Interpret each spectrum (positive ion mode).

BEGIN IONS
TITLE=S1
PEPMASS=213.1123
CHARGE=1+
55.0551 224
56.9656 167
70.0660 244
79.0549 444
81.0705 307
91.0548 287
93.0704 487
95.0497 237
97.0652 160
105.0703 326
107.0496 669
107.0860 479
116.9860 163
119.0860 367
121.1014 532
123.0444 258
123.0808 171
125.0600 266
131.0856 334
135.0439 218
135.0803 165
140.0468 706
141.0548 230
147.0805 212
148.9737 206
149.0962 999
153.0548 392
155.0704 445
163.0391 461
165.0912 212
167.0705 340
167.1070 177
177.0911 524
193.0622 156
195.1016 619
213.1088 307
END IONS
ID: Best formula C11H16O4 as [M+H]+; not identified further. Collision energy 27.5.
Peak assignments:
  195.1016 C11H15O3+ (loss of H2O)
  177.0911 C11H13O2+ (loss of 2 H2O)
  167.1070 C10H15O2+ (loss of CH2O2)
  167.0705 C9H11O3+ (loss of C2H6O)
  165.0912 C10H13O2+ (loss of CH4O2)
  155.0704 C8H11O3+ (loss of C3H6O)
  153.0548 C8H9O3+ (loss of C3H8O)
  149.0962 C10H13O+ (loss of CH2O2 + H2O)
  147.0805 C10H11O+ (loss of CH6O3)
  141.0548 C7H9O3+ (loss of C4H8O)
  140.0468 C7H8O3+•
  135.0803 C9H11O+ (loss of C2H6O3)
  135.0439 C8H7O2+ (loss of C3H10O2)
  131.0856 C10H11+ (loss of CH6O4)
  125.0600 C7H9O2+ (loss of C4H8O2)
  123.0808 C8H11O+ (loss of C3H6O3)
  123.0444 C7H7O2+ (loss of C4H10O2)
  121.1014 C9H13+ (loss of C2H4O4)
  119.0860 C9H11+ (loss of C2H6O4)
  107.0860 C8H11+ (loss of C3H6O4)
  107.0496 C7H7O+ (loss of C4H10O3)
  105.0703 C8H9+ (loss of C3H8O4)
  97.0652 C6H9O+ (loss of C5H8O3)
  95.0497 C6H7O+ (loss of C5H10O3)
  93.0704 C7H9+ (loss of C4H8O4)
  91.0548 C7H7+ (loss of C4H10O4)
  81.0705 C6H9+ (loss of C5H8O4)
  79.0549 C6H7+ (loss of C5H10O4)
  55.0551 C4H7+ (loss of C7H10O4)

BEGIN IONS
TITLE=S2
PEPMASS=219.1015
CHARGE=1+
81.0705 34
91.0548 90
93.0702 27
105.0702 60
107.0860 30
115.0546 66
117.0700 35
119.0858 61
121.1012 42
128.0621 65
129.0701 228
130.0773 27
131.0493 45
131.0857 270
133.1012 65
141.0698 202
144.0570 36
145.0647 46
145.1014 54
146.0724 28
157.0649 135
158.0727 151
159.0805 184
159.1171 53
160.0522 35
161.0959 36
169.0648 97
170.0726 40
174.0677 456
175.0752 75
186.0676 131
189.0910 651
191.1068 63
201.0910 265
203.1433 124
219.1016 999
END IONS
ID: Composition C13H15O3+; not identified further. Collision energy 27.5.
Peak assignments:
  219.1016 C13H15O3+ (precursor)
  201.0910 C13H13O2+ (loss of H2O)
  191.1068 C12H15O2+ (loss of CO)
  189.0910 C12H13O2+ (loss of CH2O)
  186.0676 C12H10O2+•
  175.0752 C11H11O2+ (loss of C2H4O)
  174.0677 C11H10O2+•
  169.0648 C12H9O+ (loss of CH6O2)
  161.0959 C11H13O+ (loss of C2H2O2)
  159.0805 C11H11O+ (loss of C2H4O2)
  158.0727 C11H10O+•
  157.0649 C11H9O+ (loss of C2H6O2)
  145.1014 C11H13+ (loss of C2H2O3)
  145.0647 C10H9O+ (loss of C3H6O2)
  141.0698 C11H9+ (loss of C2H6O3)
  133.1012 C10H13+ (loss of C3H2O3)
  131.0857 C10H11+ (loss of C3H4O3)
  131.0493 C9H7O+ (loss of C4H8O2)
  129.0701 C10H9+ (loss of C3H6O3)
  121.1012 C9H13+ (loss of C4H2O3)
  119.0858 C9H11+ (loss of C4H4O3)
  117.0700 C9H9+ (loss of C4H6O3)
  115.0546 C9H7+ (loss of C4H8O3)
  107.0860 C8H11+ (loss of C5H4O3)
  105.0702 C8H9+ (loss of C5H6O3)
  93.0702 C7H9+ (loss of C6H6O3)
  91.0548 C7H7+ (loss of C6H8O3)
  81.0705 C6H9+ (loss of C7H6O3)

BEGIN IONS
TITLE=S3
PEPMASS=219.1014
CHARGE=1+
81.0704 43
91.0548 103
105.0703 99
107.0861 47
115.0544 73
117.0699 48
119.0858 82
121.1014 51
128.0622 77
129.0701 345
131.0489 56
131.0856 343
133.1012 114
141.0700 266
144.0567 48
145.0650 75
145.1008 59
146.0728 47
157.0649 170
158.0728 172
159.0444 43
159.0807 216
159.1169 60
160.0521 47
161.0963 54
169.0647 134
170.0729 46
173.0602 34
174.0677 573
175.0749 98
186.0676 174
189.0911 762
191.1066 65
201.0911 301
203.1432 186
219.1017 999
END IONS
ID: Composition C13H15O3+; not identified further. Collision energy 27.5.
Peak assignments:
  219.1017 C13H15O3+ (precursor)
  201.0911 C13H13O2+ (loss of H2O)
  191.1066 C12H15O2+ (loss of CO)
  189.0911 C12H13O2+ (loss of CH2O)
  186.0676 C12H10O2+•
  175.0749 C11H11O2+ (loss of C2H4O)
  174.0677 C11H10O2+•
  173.0602 C11H9O2+ (loss of C2H6O)
  169.0647 C12H9O+ (loss of CH6O2)
  161.0963 C11H13O+ (loss of C2H2O2)
  159.0807 C11H11O+ (loss of C2H4O2)
  159.0444 C10H7O2+ (loss of C3H8O)
  158.0728 C11H10O+•
  157.0649 C11H9O+ (loss of C2H6O2)
  145.1008 C11H13+ (loss of C2H2O3)
  145.0650 C10H9O+ (loss of C3H6O2)
  141.0700 C11H9+ (loss of C2H6O3)
  133.1012 C10H13+ (loss of C3H2O3)
  131.0856 C10H11+ (loss of C3H4O3)
  131.0489 C9H7O+ (loss of C4H8O2)
  129.0701 C10H9+ (loss of C3H6O3)
  128.0622 C10H8+•
  121.1014 C9H13+ (loss of C4H2O3)
  119.0858 C9H11+ (loss of C4H4O3)
  117.0699 C9H9+ (loss of C4H6O3)
  115.0544 C9H7+ (loss of C4H8O3)
  107.0861 C8H11+ (loss of C5H4O3)
  105.0703 C8H9+ (loss of C5H6O3)
  91.0548 C7H7+ (loss of C6H8O3)
  81.0704 C6H9+ (loss of C7H6O3)

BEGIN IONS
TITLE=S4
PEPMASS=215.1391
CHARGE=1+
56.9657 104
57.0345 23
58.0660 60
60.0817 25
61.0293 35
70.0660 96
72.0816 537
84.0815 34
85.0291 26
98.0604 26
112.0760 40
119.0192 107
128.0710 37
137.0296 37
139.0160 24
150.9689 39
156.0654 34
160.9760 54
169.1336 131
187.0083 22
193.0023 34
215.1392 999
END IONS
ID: Composition C10H19N2O3+; not identified further. Class: Carboxylic acids and derivatives. Collision energy 27.5.
Peak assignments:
  215.1392 C10H19N2O3+ (precursor)
  169.1336 C9H17N2O+ (loss of CH2O2)
  156.0654 C7H10NO3+ (loss of C3H9N)
  128.0710 C6H10NO2+ (loss of C4H9NO)
  112.0760 C6H10NO+ (loss of C4H9NO2)
  98.0604 C5H8NO+ (loss of C5H11NO2)
  85.0291 C4H5O2+ (loss of C6H14N2O)
  84.0815 C5H10N+ (loss of C5H9NO3)
  72.0816 C4H10N+ (loss of C6H9NO3)
  70.0660 C4H8N+ (loss of C6H11NO3)
  61.0293 C2H5O2+ (loss of C8H14N2O)
  60.0817 C3H10N+ (loss of C7H9NO3)
  58.0660 C3H8N+ (loss of C7H11NO3)
  57.0345 C3H5O+ (loss of C7H14N2O2)

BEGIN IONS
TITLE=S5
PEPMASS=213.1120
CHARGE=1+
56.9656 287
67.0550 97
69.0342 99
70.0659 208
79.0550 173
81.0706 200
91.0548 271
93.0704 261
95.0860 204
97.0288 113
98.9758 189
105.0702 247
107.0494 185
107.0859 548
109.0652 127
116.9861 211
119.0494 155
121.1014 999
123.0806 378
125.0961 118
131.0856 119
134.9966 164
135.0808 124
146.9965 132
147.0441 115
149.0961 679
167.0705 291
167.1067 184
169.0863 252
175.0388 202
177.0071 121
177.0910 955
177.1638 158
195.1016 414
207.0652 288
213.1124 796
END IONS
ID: Ion C11H17O4+; neutral C11H16O4, RDBE 4; structure open. Collision energy 27.5.
Peak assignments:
  213.1124 C11H17O4+ (precursor)
  195.1016 C11H15O3+ (loss of H2O)
  177.0910 C11H13O2+ (loss of 2 H2O)
  169.0863 C9H13O3+ (loss of C2H4O)
  167.1067 C10H15O2+ (loss of CH2O2)
  167.0705 C9H11O3+ (loss of C2H6O)
  149.0961 C10H13O+ (loss of CH2O2 + H2O)
  147.0441 C9H7O2+ (loss of C2H10O2)
  135.0808 C9H11O+ (loss of C2H6O3)
  131.0856 C10H11+ (loss of CH6O4)
  125.0961 C8H13O+ (loss of C3H4O3)
  123.0806 C8H11O+ (loss of C3H6O3)
  121.1014 C9H13+ (loss of C2H4O4)
  119.0494 C8H7O+ (loss of C3H10O3)
  109.0652 C7H9O+ (loss of C4H8O3)
  107.0859 C8H11+ (loss of C3H6O4)
  107.0494 C7H7O+ (loss of C4H10O3)
  105.0702 C8H9+ (loss of C3H8O4)
  97.0288 C5H5O2+ (loss of C6H12O2)
  95.0860 C7H11+ (loss of C4H6O4)
  93.0704 C7H9+ (loss of C4H8O4)
  91.0548 C7H7+ (loss of C4H10O4)
  81.0706 C6H9+ (loss of C5H8O4)
  79.0550 C6H7+ (loss of C5H10O4)
  69.0342 C4H5O+ (loss of C7H12O3)
  67.0550 C5H7+ (loss of C6H10O4)

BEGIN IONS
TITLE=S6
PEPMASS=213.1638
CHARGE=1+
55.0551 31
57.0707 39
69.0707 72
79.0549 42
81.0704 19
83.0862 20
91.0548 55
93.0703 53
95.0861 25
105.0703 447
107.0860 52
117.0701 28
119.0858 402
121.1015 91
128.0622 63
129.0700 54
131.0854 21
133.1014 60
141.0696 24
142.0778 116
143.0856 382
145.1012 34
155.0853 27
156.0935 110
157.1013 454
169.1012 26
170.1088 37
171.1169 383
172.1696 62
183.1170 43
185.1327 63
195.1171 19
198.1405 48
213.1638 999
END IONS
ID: Composition C16H21+; not identified further. Collision energy 27.5.
Peak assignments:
  213.1638 C16H21+ (precursor)
  198.1405 C15H18+•
  185.1327 C14H17+ (loss of C2H4)
  183.1170 C14H15+ (loss of C2H6)
  171.1169 C13H15+ (loss of C3H6)
  169.1012 C13H13+ (loss of C3H8)
  157.1013 C12H13+ (loss of C4H8)
  156.0935 C12H12+•
  155.0853 C12H11+ (loss of C4H10)
  145.1012 C11H13+ (loss of C5H8)
  143.0856 C11H11+ (loss of C5H10)
  142.0778 C11H10+•
  141.0696 C11H9+ (loss of C5H12)
  133.1014 C10H13+ (loss of C6H8)
  131.0854 C10H11+ (loss of C6H10)
  129.0700 C10H9+ (loss of C6H12)
  128.0622 C10H8+•
  121.1015 C9H13+ (loss of C7H8)
  119.0858 C9H11+ (loss of C7H10)
  117.0701 C9H9+ (loss of C7H12)
  107.0860 C8H11+ (loss of C8H10)
  105.0703 C8H9+ (loss of C8H12)
  95.0861 C7H11+ (loss of C9H10)
  93.0703 C7H9+ (loss of C9H12)
  91.0548 C7H7+ (loss of C9H14)
  83.0862 C6H11+ (loss of C10H10)
  81.0704 C6H9+ (loss of C10H12)
  79.0549 C6H7+ (loss of C10H14)
  69.0707 C5H9+ (loss of C11H12)
  57.0707 C4H9+ (loss of C12H12)
  55.0551 C4H7+ (loss of C12H14)

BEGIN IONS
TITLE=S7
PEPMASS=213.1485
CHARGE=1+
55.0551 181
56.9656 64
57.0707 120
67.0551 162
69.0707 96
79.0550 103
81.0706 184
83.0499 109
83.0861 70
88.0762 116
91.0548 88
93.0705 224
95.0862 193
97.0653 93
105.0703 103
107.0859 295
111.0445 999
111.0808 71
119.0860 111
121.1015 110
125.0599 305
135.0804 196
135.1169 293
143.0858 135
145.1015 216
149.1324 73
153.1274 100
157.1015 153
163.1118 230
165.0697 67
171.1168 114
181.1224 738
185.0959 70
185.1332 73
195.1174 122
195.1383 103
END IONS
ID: Composition C12H21O3+; not identified further. Collision energy 27.5.
Peak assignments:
  195.1383 C12H19O2+ (loss of H2O)
  181.1224 C11H17O2+ (loss of CH4O)
  163.1118 C11H15O+ (loss of CH6O2)
  153.1274 C10H17O+ (loss of C2H4O2)
  149.1324 C11H17+ (loss of CH2O2 + H2O)
  145.1015 C11H13+ (loss of CH8O3)
  143.0858 C11H11+ (loss of CH10O3)
  135.1169 C10H15+ (loss of C2H6O3)
  135.0804 C9H11O+ (loss of C3H10O2)
  125.0599 C7H9O2+ (loss of C5H12O)
  121.1015 C9H13+ (loss of C3H8O3)
  119.0860 C9H11+ (loss of C3H10O3)
  111.0808 C7H11O+ (loss of C5H10O2)
  111.0445 C6H7O2+ (loss of C6H14O)
  107.0859 C8H11+ (loss of C4H10O3)
  105.0703 C8H9+ (loss of C4H12O3)
  97.0653 C6H9O+ (loss of C6H12O2)
  95.0862 C7H11+ (loss of C5H10O3)
  93.0705 C7H9+ (loss of C5H12O3)
  91.0548 C7H7+ (loss of C5H14O3)
  83.0861 C6H11+ (loss of C6H10O3)
  83.0499 C5H7O+ (loss of C7H14O2)
  81.0706 C6H9+ (loss of C6H12O3)
  79.0550 C6H7+ (loss of C6H14O3)
  69.0707 C5H9+ (loss of C7H12O3)
  67.0551 C5H7+ (loss of C7H14O3)
  57.0707 C4H9+ (loss of C8H12O3)
  55.0551 C4H7+ (loss of C8H14O3)

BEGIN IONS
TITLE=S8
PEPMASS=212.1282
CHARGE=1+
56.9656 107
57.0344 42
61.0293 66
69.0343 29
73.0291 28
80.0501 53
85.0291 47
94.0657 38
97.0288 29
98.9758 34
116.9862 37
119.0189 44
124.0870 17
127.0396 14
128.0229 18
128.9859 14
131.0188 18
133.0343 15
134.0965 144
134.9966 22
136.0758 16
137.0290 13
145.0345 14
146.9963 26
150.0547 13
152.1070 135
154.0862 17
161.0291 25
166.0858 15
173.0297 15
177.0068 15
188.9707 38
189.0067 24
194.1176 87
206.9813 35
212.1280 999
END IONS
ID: Composition C11H18NO3+; not identified further. Collision energy 27.5.
Peak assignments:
  212.1280 C11H18NO3+ (precursor)
  194.1176 C11H16NO2+ (loss of H2O)
  166.0858 C9H12NO2+ (loss of C2H6O)
  154.0862 C8H12NO2+ (loss of C3H6O)
  152.1070 C9H14NO+ (loss of C2H4O2)
  150.0547 C8H8NO2+ (loss of C3H10O)
  136.0758 C8H10NO+ (loss of C3H8O2)
  134.0965 C9H12N+ (loss of C2H6O3)
  127.0396 C6H7O3+ (loss of C5H11N)
  97.0288 C5H5O2+ (loss of C6H13NO)
  94.0657 C6H8N+ (loss of C5H10O3)
  85.0291 C4H5O2+ (loss of C7H13NO)
  80.0501 C5H6N+ (loss of C6H12O3)
  73.0291 C3H5O2+ (loss of C8H13NO)
  69.0343 C4H5O+ (loss of C7H13NO2)
  61.0293 C2H5O2+ (loss of C9H13NO)
  57.0344 C3H5O+ (loss of C8H13NO2)

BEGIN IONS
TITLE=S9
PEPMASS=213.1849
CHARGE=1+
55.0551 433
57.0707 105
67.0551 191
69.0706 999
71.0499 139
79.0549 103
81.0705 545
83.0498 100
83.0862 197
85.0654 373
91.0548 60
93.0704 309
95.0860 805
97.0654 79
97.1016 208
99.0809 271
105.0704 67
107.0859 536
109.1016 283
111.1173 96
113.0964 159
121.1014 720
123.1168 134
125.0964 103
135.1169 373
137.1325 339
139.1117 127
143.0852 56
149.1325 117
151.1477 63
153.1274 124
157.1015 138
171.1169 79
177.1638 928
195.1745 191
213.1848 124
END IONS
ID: C13H25O2+; most likely C13H24O2 as [M+H]+. No structure assigned. Collision energy 27.5.
Peak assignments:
  213.1848 C13H25O2+ (precursor)
  195.1745 C13H23O+ (loss of H2O)
  177.1638 C13H21+ (loss of 2 H2O)
  153.1274 C10H17O+ (loss of C3H8O)
  151.1477 C11H19+ (loss of C2H6O2)
  149.1325 C11H17+ (loss of C2H8O2)
  139.1117 C9H15O+ (loss of C4H10O)
  137.1325 C10H17+ (loss of C3H8O2)
  135.1169 C10H15+ (loss of C3H10O2)
  125.0964 C8H13O+ (loss of C5H12O)
  123.1168 C9H15+ (loss of C4H10O2)
  113.0964 C7H13O+ (loss of C6H12O)
  111.1173 C8H15+ (loss of C5H10O2)
  109.1016 C8H13+ (loss of C5H12O2)
  107.0859 C8H11+ (loss of C5H14O2)
  105.0704 C8H9+ (loss of C5H16O2)
  99.0809 C6H11O+ (loss of C7H14O)
  97.1016 C7H13+ (loss of C6H12O2)
  97.0654 C6H9O+ (loss of C7H16O)
  95.0860 C7H11+ (loss of C6H14O2)
  93.0704 C7H9+ (loss of C6H16O2)
  91.0548 C7H7+ (loss of C6H18O2)
  85.0654 C5H9O+ (loss of C8H16O)
  83.0862 C6H11+ (loss of C7H14O2)
  83.0498 C5H7O+ (loss of C8H18O)
  81.0705 C6H9+ (loss of C7H16O2)
  79.0549 C6H7+ (loss of C7H18O2)
  71.0499 C4H7O+ (loss of C9H18O)
  69.0706 C5H9+ (loss of C8H16O2)
  67.0551 C5H7+ (loss of C8H18O2)
  57.0707 C4H9+ (loss of C9H16O2)
  55.0551 C4H7+ (loss of C9H18O2)

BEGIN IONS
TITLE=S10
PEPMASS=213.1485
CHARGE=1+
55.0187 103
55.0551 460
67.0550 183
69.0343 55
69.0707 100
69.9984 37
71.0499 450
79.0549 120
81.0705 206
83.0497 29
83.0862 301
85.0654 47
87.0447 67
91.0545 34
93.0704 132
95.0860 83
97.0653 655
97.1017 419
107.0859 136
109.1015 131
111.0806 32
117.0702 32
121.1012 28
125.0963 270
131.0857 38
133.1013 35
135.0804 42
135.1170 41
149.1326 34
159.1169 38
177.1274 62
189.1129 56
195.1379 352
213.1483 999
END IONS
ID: Composition C12H21O3+; not identified further. Collision energy 27.5.
Peak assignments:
  213.1483 C12H21O3+ (precursor)
  195.1379 C12H19O2+ (loss of H2O)
  177.1274 C12H17O+ (loss of 2 H2O)
  159.1169 C12H15+ (loss of 3 H2O)
  149.1326 C11H17+ (loss of CH2O2 + H2O)
  135.1170 C10H15+ (loss of C2H6O3)
  135.0804 C9H11O+ (loss of C3H10O2)
  133.1013 C10H13+ (loss of C2H8O3)
  131.0857 C10H11+ (loss of C2H10O3)
  125.0963 C8H13O+ (loss of C4H8O2)
  121.1012 C9H13+ (loss of C3H8O3)
  117.0702 C9H9+ (loss of C3H12O3)
  111.0806 C7H11O+ (loss of C5H10O2)
  109.1015 C8H13+ (loss of C4H8O3)
  107.0859 C8H11+ (loss of C4H10O3)
  97.1017 C7H13+ (loss of C5H8O3)
  97.0653 C6H9O+ (loss of C6H12O2)
  95.0860 C7H11+ (loss of C5H10O3)
  93.0704 C7H9+ (loss of C5H12O3)
  91.0545 C7H7+ (loss of C5H14O3)
  87.0447 C4H7O2+ (loss of C8H14O)
  85.0654 C5H9O+ (loss of C7H12O2)
  83.0862 C6H11+ (loss of C6H10O3)
  83.0497 C5H7O+ (loss of C7H14O2)
  81.0705 C6H9+ (loss of C6H12O3)
  79.0549 C6H7+ (loss of C6H14O3)
  71.0499 C4H7O+ (loss of C8H14O2)
  69.0707 C5H9+ (loss of C7H12O3)
  69.0343 C4H5O+ (loss of C8H16O2)
  67.0550 C5H7+ (loss of C7H14O3)
  55.0551 C4H7+ (loss of C8H14O3)
  55.0187 C3H3O+ (loss of C9H18O2)

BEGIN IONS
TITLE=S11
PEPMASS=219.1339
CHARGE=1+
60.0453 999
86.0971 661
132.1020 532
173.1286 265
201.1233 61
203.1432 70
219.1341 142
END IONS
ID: Neutral formula C9H18N2O4 ([M+H]+); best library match Serylleucine, SMILES CC(C)CC(NC(=O)C(N)CO)C(=O)O. Regioisomers cannot be ruled out by MS2. Collision energy 27.5.
Peak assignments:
  219.1341 C9H19N2O4+ (precursor)
  201.1233 C9H17N2O3+ (loss of H2O)
  173.1286 C8H17N2O2+ (loss of CH2O2)
  132.1020 C6H14NO2+ (loss of C3H5NO2)
  86.0971 C5H12N+ (loss of C4H7NO4)
  60.0453 C2H6NO+ (loss of C7H13NO3)

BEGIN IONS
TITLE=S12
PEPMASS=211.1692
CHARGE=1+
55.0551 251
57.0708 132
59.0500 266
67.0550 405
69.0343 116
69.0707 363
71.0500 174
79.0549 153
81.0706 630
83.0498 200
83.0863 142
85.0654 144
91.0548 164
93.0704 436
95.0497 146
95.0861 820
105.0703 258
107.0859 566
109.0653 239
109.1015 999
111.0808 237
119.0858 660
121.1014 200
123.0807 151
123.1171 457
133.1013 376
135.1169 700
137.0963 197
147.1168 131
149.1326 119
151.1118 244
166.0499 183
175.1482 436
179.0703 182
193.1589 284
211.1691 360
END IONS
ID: Composition C13H23O2+; not identified further. Collision energy 27.5.
Peak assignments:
  211.1691 C13H23O2+ (precursor)
  193.1589 C13H21O+ (loss of H2O)
  175.1482 C13H19+ (loss of 2 H2O)
  151.1118 C10H15O+ (loss of C3H8O)
  149.1326 C11H17+ (loss of C2H6O2)
  147.1168 C11H15+ (loss of C2H8O2)
  137.0963 C9H13O+ (loss of C4H10O)
  135.1169 C10H15+ (loss of C3H8O2)
  133.1013 C10H13+ (loss of C3H10O2)
  123.1171 C9H15+ (loss of C4H8O2)
  123.0807 C8H11O+ (loss of C5H12O)
  121.1014 C9H13+ (loss of C4H10O2)
  111.0808 C7H11O+ (loss of C6H12O)
  109.1015 C8H13+ (loss of C5H10O2)
  109.0653 C7H9O+ (loss of C6H14O)
  107.0859 C8H11+ (loss of C5H12O2)
  105.0703 C8H9+ (loss of C5H14O2)
  95.0861 C7H11+ (loss of C6H12O2)
  95.0497 C6H7O+ (loss of C7H16O)
  93.0704 C7H9+ (loss of C6H14O2)
  91.0548 C7H7+ (loss of C6H16O2)
  85.0654 C5H9O+ (loss of C8H14O)
  83.0863 C6H11+ (loss of C7H12O2)
  83.0498 C5H7O+ (loss of C8H16O)
  81.0706 C6H9+ (loss of C7H14O2)
  79.0549 C6H7+ (loss of C7H16O2)
  71.0500 C4H7O+ (loss of C9H16O)
  69.0707 C5H9+ (loss of C8H14O2)
  69.0343 C4H5O+ (loss of C9H18O)
  67.0550 C5H7+ (loss of C8H16O2)
  59.0500 C3H7O+ (loss of C10H16O)
  57.0708 C4H9+ (loss of C9H14O2)
  55.0551 C4H7+ (loss of C9H16O2)

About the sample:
Source given for the study: Causonis japonica
Instrument: Q Exactive
Dataset: Reference metabolome of Causonis japonica, several tissues, redundant spectra removed
